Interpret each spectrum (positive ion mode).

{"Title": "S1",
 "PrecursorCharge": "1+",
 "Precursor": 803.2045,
 "ms2": [[127.039,5.1,"C6H7O3+"],[147.045,100.0,"C9H7O2+"],[148.050,11.9],[165.059,3.4],[291.087,6.4,"C15H15O6+"],[309.100,24.5,"C15H17O7+"],[333.061,52.7,"C16H13O8+"],[334.065,11.3],[345.064,4.3,"C17H13O8+"],[643.997,3.3]]}
ID: Likely formula C37H38O20 ([M+H]+, ion C37H39O20+). Retention 4.0 min.
Possible structures for C37H38O20 [M+H]+ (probability): 0.07 COc1c(O)cc2oc(-c3ccc(O)c(O)c3)c(OC3OC(CO)C(O)C(O)C3OC3OC(CO)C(O)C(O)C3OC(=O)C=Cc3ccc(O)cc3)c(=O)c2c1O (in silico); 0.06 COc1c(O)cc2oc(-c3ccc(O)c(O)c3)c(OC3OC(COC4OC(CO)C(O)C(O)C4OC(=O)C=Cc4ccc(O)cc4)C(O)C(O)C3O)c(=O)c2c1O (in silico); 0.87 other

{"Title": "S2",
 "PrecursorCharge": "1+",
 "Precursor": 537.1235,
 "ms2": [[328.061,4.4],[331.046,4.4,"C16H11O8+"],[346.069,10.3],[361.093,100.0,"C18H17O8+"],[362.096,20.8]]}
ID: Likely formula C24H24O14 ([M+H]+, ion C24H25O14+). Retention 4.3 min.

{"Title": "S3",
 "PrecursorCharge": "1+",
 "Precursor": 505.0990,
 "ms2": [[314.042,13.7],[329.066,100.0,"C17H13O7+"],[330.070,22.4],[331.070,3.5],[505.095,4.6,"C23H21O13+ precursor"]]}
ID: Likely formula C23H20O13 ([M+H]+, ion C23H21O13+). Retention 4.7 min.

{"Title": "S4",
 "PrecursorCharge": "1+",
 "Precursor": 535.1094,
 "ms2": [[344.054,15.4],[359.077,100.0,"C18H15O8+"],[360.081,21.5],[361.082,3.7],[535.109,3.0,"C24H23O14+ precursor"]]}
ID: Likely formula C24H22O14 ([M+H]+, ion C24H23O14+). Retention 4.7 min.
Possible structures for C24H22O14 [M+H]+ (probability): 0.13 COc1cc(-c2oc3cc4c(c(O)c3c(=O)c2OC)OCO4)ccc1OC1OC(C(=O)O)C(O)C(O)C1O; 0.87 other

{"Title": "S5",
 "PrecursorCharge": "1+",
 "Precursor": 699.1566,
 "ms2": [[177.057,3.3],[260.067,12.3],[261.070,7.0],[332.054,3.7],[347.077,100.0,"C17H15O8+"],[348.081,20.3]]}
ID: The ion is C33H31O17+. Retention 5.1 min.

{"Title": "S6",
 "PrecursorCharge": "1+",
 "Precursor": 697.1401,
 "ms2": [[177.056,14.1,"C10H9O3+"],[260.068,39.0],[261.074,7.9],[330.038,3.7],[345.061,100.0,"C17H13O8+"],[346.065,19.7],[353.087,5.2,"C16H17O9+"]]}
ID: The ion is C33H29O17+. Retention 5.4 min.

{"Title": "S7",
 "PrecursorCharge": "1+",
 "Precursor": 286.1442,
 "ms2": [[115.055,15.5,"C9H7+"],[135.045,32.6,"C8H7O2+"],[143.050,24.6,"C10H7O+"],[151.099,4.6],[159.045,3.9,"C10H7O2+"],[171.045,20.7,"C11H7O2+"],[173.060,9.1,"C11H9O2+ (*C=CC=Cc1ccc2c(c1)OCO2)"],[201.055,100.0,"C12H9O3+ (*C(=O)C=CC=Cc1ccc2c(c1)OCO2)"],[202.059,14.4],[286.144,17.6,"C17H20NO3+ precursor"]]}
ID: [M+H]+ of Piperine (C17H19NO3); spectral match. O=C(C=CC=Cc1ccc2c(c1)OCO2)N1CCCCC1. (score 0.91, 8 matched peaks). Retention 6.0 min.

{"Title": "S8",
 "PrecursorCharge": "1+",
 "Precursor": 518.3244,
 "ms2": [[86.098,3.6],[104.109,22.3,"C5H14NO+"],[125.000,7.6,"C2H6O4P+"],[184.074,100.0,"C5H15NO4P+"],[185.077,5.9],[500.316,4.4,"C26H47NO6P+ loss of H2O"],[518.324,17.2,"C26H49NO7P+ precursor"]]}
ID: Fragments are those of a lysophosphatidylcholine. Mass fits LPC 18:3, C26H48NO7P, as [M+H]+. Double-bond position and branching are not determined. Retention 6.5 min.

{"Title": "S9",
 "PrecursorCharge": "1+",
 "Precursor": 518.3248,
 "ms2": [[86.097,4.1,"C5H12N+"],[104.108,25.7,"C5H14NO+"],[125.002,6.5,"C2H6O4P+"],[184.074,100.0,"C5H15NO4P+"],[335.261,3.3],[500.306,3.3],[518.329,16.5,"C26H49NO7P+ precursor"]]}
ID: LPC 18:3, C26H48NO7P, [M+H]+; lysophosphatidylcholine by its class-specific fragments. Retention 6.5 min.

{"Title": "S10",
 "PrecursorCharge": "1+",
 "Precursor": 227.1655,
 "ms2": [[97.067,13.5,"C6H9O+"],[107.088,22.5,"C8H11+"],[111.045,54.9,"C6H7O2+"],[125.060,100.0,"C7H9O2+"],[135.080,27.9],[135.118,17.0,"C10H15+ loss of C3H8O3"],[145.101,34.4,"C11H13+ loss of C2H10O3"],[153.125,14.0],[163.112,25.0,"C11H15O+ loss of C2H8O2"],[181.123,50.4,"C11H17O2+ loss of C2H6O"]]}
ID: Likely formula C13H22O3 ([M+H]+, ion C13H23O3+). Retention 6.8 min.

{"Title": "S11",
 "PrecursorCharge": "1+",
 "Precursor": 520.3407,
 "ms2": [[86.098,6.0,"C5H12N+"],[104.109,20.8,"C5H14NO+"],[125.002,8.0,"C2H6O4P+"],[184.074,100.0,"C5H15NO4P+"],[185.079,7.9],[502.333,4.9,"C26H49NO6P+ loss of H2O"],[520.339,14.5,"C26H51NO7P+ precursor"]]}
ID: Level 3: LPC 18:2 | C26H50NO7P | [M+H]+. Retention 6.8 min.

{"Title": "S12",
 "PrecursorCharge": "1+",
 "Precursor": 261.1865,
 "ms2": [[91.055,7.8,"C7H7+"],[105.071,32.8,"C8H9+"],[107.087,9.7,"C8H11+"],[133.102,20.3,"C10H13+"],[147.081,6.8,"C10H11O+"],[147.118,9.1,"C11H15+"],[161.098,100.0,"C11H13O+"],[162.100,9.0],[175.113,13.6,"C12H15O+ loss of C5H10O"],[231.177,7.2,"C16H23O+ loss of CH2O"]]}
ID: The ion is C17H25O2+. Retention 6.9 min.

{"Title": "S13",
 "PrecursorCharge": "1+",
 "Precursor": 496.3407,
 "ms2": [[86.099,3.9],[104.109,18.2,"C5H14NO+"],[124.999,3.6],[184.075,100.0,"C5H15NO4P+"],[185.079,6.1],[258.110,3.5],[313.278,4.7,"C19H37O3+"],[478.330,5.9,"C24H49NO6P+ loss of H2O"],[496.340,20.3,"C24H51NO7P+ precursor"]]}
ID: Lipid: LPC 16:0 (C24H50NO7P, [M+H]+). Retention 7.0 min.

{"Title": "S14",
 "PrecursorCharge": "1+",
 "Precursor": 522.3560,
 "ms2": [[86.097,3.2],[104.108,25.1,"C5H14NO+"],[125.000,5.8,"C2H6O4P+"],[184.074,100.0,"C5H15NO4P+"],[185.077,6.5],[339.290,3.0],[504.346,4.0],[522.357,15.6,"C26H53NO7P+ precursor"]]}
ID: Fragments are those of a lysophosphatidylcholine. Mass fits LPC 18:1, C26H52NO7P, as [M+H]+. Retention 7.2 min.

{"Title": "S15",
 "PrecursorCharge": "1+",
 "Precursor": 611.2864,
 "ms2": [[421.235,3.3],[465.228,8.6],[538.255,24.8],[539.263,8.3,"C33H35N2O5+ loss of C2H4N2O"],[551.260,4.4,"C34H35N2O5+ loss of CH4N2O"],[565.284,9.4,"C34H37N4O4+ loss of CH2O2"],[567.297,23.8,"C34H39N4O4+ loss of CO2"],[568.302,9.3],[609.266,4.3],[611.286,100.0,"C35H39N4O6+ precursor"]]}
ID: Likely formula C35H38N4O6 ([M+H]+, ion C35H39N4O6+). Retention 7.3 min.

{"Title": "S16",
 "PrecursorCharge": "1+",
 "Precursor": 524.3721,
 "ms2": [[104.108,18.6,"C5H14NO+"],[105.110,3.7],[125.001,4.1,"C2H6O4P+"],[184.075,100.0,"C5H15NO4P+"],[185.077,5.2],[258.113,5.4],[341.309,3.8],[506.358,5.0],[524.371,28.5,"C26H55NO7P+ precursor"]]}
ID: Level 3: LPC 18:0 | C26H54NO7P | [M+H]+. Retention 7.6 min.

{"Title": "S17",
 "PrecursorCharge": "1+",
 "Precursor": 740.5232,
 "ms2": [[184.074,74.9,"C5H15NO4P+"],[203.182,7.1,"C15H23+"],[305.210,5.8],[307.228,6.8,"C19H31O3+"],[313.276,39.6,"C19H37O3+"],[314.280,8.1],[330.278,6.6],[599.505,100.0,"C39H67O4+"],[600.505,33.5],[601.511,13.0]]}
ID: The ion is C41H75NO8P+. Likely class: Glycerophospholipids. Retention 8.7 min.

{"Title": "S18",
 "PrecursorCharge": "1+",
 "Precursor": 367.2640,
 "ms2": [[105.071,6.0,"C8H9+"],[119.088,6.9,"C9H11+"],[133.103,18.2,"C10H13+"],[135.118,51.0,"C10H15+"],[161.134,19.9,"C12H17+"],[174.106,5.5],[189.129,49.7,"C13H17O+"],[311.202,100.0,"C21H27O2+ loss of C4H8"],[312.204,15.3],[367.269,5.5,"C25H35O2+ precursor"]]}
ID: The ion is C25H35O2+. Retention 8.7 min.

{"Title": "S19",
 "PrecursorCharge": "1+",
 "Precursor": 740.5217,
 "ms2": [[184.074,35.8,"C5H15NO4P+"],[203.179,8.2,"C15H23+"],[239.238,9.2,"C16H31O+"],[269.229,4.7,"C20H29+"],[313.273,34.1,"C19H37O3+"],[314.277,12.2],[330.276,5.3],[599.504,100.0,"C39H67O4+"],[600.507,37.7],[601.515,9.1]]}
ID: The ion is C41H75NO8P+. Retention 8.9 min.

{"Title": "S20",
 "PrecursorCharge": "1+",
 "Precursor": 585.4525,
 "ms2": [[119.088,17.6],[121.102,19.7,"C9H13+"],[135.118,25.0,"C10H15+"],[145.101,14.3,"C11H13+"],[147.117,14.2,"C11H15+"],[261.222,15.0,"C18H29O+"],[307.228,30.7,"C19H31O3+"],[335.260,24.2,"C21H35O3+"],[567.441,20.3,"C37H59O4+ loss of H2O"],[585.451,100.0,"C37H61O5+ precursor"]]}
ID: The ion is C37H61O5+. Retention 9.2 min.

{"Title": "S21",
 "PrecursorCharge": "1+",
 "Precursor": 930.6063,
 "ms2": [[188.092,9.2,"C8H14NO4+"],[206.104,4.1,"C8H16NO5+"],[220.037,3.4],[341.307,15.6,"C21H41O3+"],[342.311,3.3],[627.535,100.0],[628.539,45.9],[629.543,6.0],[846.558,6.2,"C44H81NO12P+ loss of C5H8O"],[847.572,3.7]]}
ID: The ion is C49H89NO13P+. Likely class: Glycerophospholipids. Retention 9.2 min.

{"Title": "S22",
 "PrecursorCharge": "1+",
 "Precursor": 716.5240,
 "ms2": [[184.074,66.2,"C5H15NO4P+"],[239.237,7.5,"C16H31O+"],[263.241,6.3,"C18H31O+"],[282.282,6.4,"C18H36NO+"],[306.277,5.7],[575.505,100.0,"C37H67O4+"],[576.509,40.9],[577.517,9.8],[597.416,22.4],[598.423,8.3]]}
ID: The ion is C39H75NO8P+. Likely class: Glycerophospholipids. Retention 9.4 min.

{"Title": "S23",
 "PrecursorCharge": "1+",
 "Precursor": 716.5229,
 "ms2": [[109.102,4.6,"C8H13+"],[184.076,23.4],[263.239,5.2,"C18H31O+"],[306.280,4.1,"C20H36NO+"],[575.505,100.0,"C37H67O4+"],[576.506,43.8],[577.516,12.8],[597.409,8.2],[598.410,4.8],[659.285,6.3]]}
ID: The ion is C39H75NO8P+. Likely class: Glycerophospholipids. Retention 9.4 min.

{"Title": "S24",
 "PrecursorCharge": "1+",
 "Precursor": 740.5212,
 "ms2": [[164.010,14.0],[184.075,100.0,"C5H15NO4P+"],[313.275,24.7,"C19H37O3+"],[314.271,7.4,"C18H36NO3+"],[575.494,7.4],[597.410,12.8],[599.504,68.6,"C39H67O4+"],[600.510,33.5,"C35H71NO4P+"],[601.516,11.1],[738.501,8.7]]}
ID: The ion is C41H75NO8P+. Likely class: Glycerophospholipids. Retention 9.4 min.

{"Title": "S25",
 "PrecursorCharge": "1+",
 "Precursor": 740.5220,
 "ms2": [[164.009,24.0],[184.075,100.0],[313.276,26.6,"C19H37O3+"],[569.460,11.8],[575.501,11.2],[597.490,18.8],[599.501,84.0],[600.508,37.8],[695.465,12.7,"C39H68O8P+ loss of C2H7N"],[738.517,11.4]]}
ID: The ion is C41H75NO8P+. Retention 9.5 min.

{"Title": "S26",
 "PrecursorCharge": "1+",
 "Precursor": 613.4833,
 "ms2": [[109.103,11.4,"C8H13+"],[121.102,12.8,"C9H13+"],[135.118,14.8,"C10H15+"],[147.118,12.1,"C11H15+"],[259.206,12.3,"C18H27O+"],[261.223,22.5,"C18H29O+"],[335.259,47.8,"C21H35O3+"],[337.274,15.2,"C21H37O3+"],[595.473,17.8,"C39H63O4+ loss of H2O"],[613.483,100.0,"C39H65O5+ precursor"]]}
ID: Likely formula C39H64O5 ([M+H]+, ion C39H65O5+). Retention 9.6 min.

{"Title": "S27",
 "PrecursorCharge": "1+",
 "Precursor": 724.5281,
 "ms2": [[184.074,28.4,"C5H15NO4P+"],[203.179,9.2,"C15H23+"],[266.285,9.0,"C18H36N+"],[279.267,16.8,"C19H35O+"],[361.276,100.0,"C23H37O3+"],[362.279,22.6],[364.263,20.9],[365.266,6.7],[542.492,7.2],[583.503,10.7]]}
ID: The ion is C41H75NO7P+. Likely class: Glycerophospholipids. Retention 9.6 min.

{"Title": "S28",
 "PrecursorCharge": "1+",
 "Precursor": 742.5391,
 "ms2": [[184.075,100.0,"C5H15NO4P+"],[263.238,3.6],[306.280,3.6],[337.275,3.1],[599.499,4.1],[600.508,3.1],[601.519,59.1],[602.524,26.1],[603.528,7.7]]}
ID: The ion is C41H77NO8P+. Retention 9.7 min.

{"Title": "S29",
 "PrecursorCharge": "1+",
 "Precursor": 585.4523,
 "ms2": [[121.102,15.8,"C9H13+"],[133.102,13.9,"C10H13+"],[135.118,17.2,"C10H15+"],[147.118,15.3,"C11H15+"],[149.134,11.9,"C11H17+"],[261.223,12.6,"C18H29O+"],[307.228,21.2,"C19H31O3+"],[335.260,22.5,"C21H35O3+"],[567.441,19.3,"C37H59O4+ loss of H2O"],[585.452,100.0,"C37H61O5+ precursor"]]}
ID: Tentative composition C37H61O5+. Retention 9.8 min.

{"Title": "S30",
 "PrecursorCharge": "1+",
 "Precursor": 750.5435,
 "ms2": [[184.075,100.0,"C5H15NO4P+"],[185.078,7.8],[335.261,6.0,"C21H35O3+"],[361.274,18.4,"C23H37O3+"],[362.277,4.1],[364.263,5.9],[387.290,27.8,"C25H39O3+"],[388.294,7.2],[609.527,4.9,"C41H69O3+"],[747.607,4.5]]}
ID: The ion is C43H77NO7P+. Retention 9.8 min.

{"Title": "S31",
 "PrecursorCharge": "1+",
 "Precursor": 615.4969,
 "ms2": [[95.087,13.8,"C7H11+"],[121.102,14.6,"C9H13+"],[163.152,10.6],[261.221,26.0,"C18H29O+"],[263.240,11.7,"C18H31O+"],[335.262,24.5,"C21H35O3+"],[337.275,42.4,"C21H37O3+"],[597.486,21.5,"C39H65O4+ loss of H2O"],[598.495,11.3],[615.498,100.0,"C39H67O5+ precursor"]]}
ID: Tentative composition C39H67O5+. Retention 9.9 min.

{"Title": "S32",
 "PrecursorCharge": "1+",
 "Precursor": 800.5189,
 "ms2": [[146.982,47.3,"C2H5NaO4P+"],[184.075,100.0],[595.472,17.0],[617.452,48.1],[618.456,25.9],[741.446,36.0,"C41H67NaO8P+ loss of C3H9N"],[742.449,20.6,"C40H66NNaO8P+ loss of C4H10"],[797.521,20.3],[798.519,11.4],[800.516,56.3,"C44H76NNaO8P+ precursor"]]}
ID: The ion is C44H76NNaO8P+. Likely class: Glycerophospholipids. Retention 10.0 min.

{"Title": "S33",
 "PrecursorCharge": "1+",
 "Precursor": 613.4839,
 "ms2": [[133.102,8.3,"C10H13+"],[149.135,9.6,"C11H17+"],[259.205,12.0,"C18H27O+"],[261.221,14.6,"C18H29O+"],[333.245,9.8,"C21H33O3+"],[335.259,38.6,"C21H35O3+"],[336.264,8.7],[337.275,13.6,"C21H37O3+"],[595.470,16.6,"C39H63O4+ loss of H2O"],[613.482,100.0,"C39H65O5+ precursor"]]}
ID: Likely formula C39H64O5 ([M+H]+, ion C39H65O5+). Retention 10.1 min.

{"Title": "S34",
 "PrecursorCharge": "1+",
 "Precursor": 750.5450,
 "ms2": [[184.074,100.0,"C5H15NO4P+"],[185.076,20.6],[335.260,9.7,"C21H35O3+"],[364.262,11.9],[387.290,77.4,"C25H39O3+"],[388.293,19.2],[497.307,12.1,"C27H46O6P+"],[611.537,13.3],[747.499,54.3],[748.501,29.2]]}
ID: The ion is C43H77NO7P+. Likely class: Glycerophospholipids. Retention 10.4 min.

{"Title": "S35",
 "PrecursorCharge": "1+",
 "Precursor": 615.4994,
 "ms2": [[109.102,11.3,"C8H13+"],[121.104,10.2],[135.117,12.2,"C10H15+"],[261.221,17.3,"C18H29O+"],[335.257,33.5,"C21H35O3+"],[337.275,31.5,"C21H37O3+"],[338.278,9.5],[523.458,10.3,"C36H59O2+ loss of C3H8O3"],[597.485,25.7],[615.497,100.0,"C39H67O5+ precursor"]]}
ID: Tentative composition C39H67O5+. Retention 10.5 min.

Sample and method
Source given for the study: food metagenome
Mass spectrometer: maXis
Preparation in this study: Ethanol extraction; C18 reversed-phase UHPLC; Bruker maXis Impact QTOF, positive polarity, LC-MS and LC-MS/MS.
Run details: material: food; extract: ethanol; method: C18 RP-UHPLC, maXis Impact, positive mode; setting: New York food
Title: UrbanizationGradient Foods
Tags: food, amazon
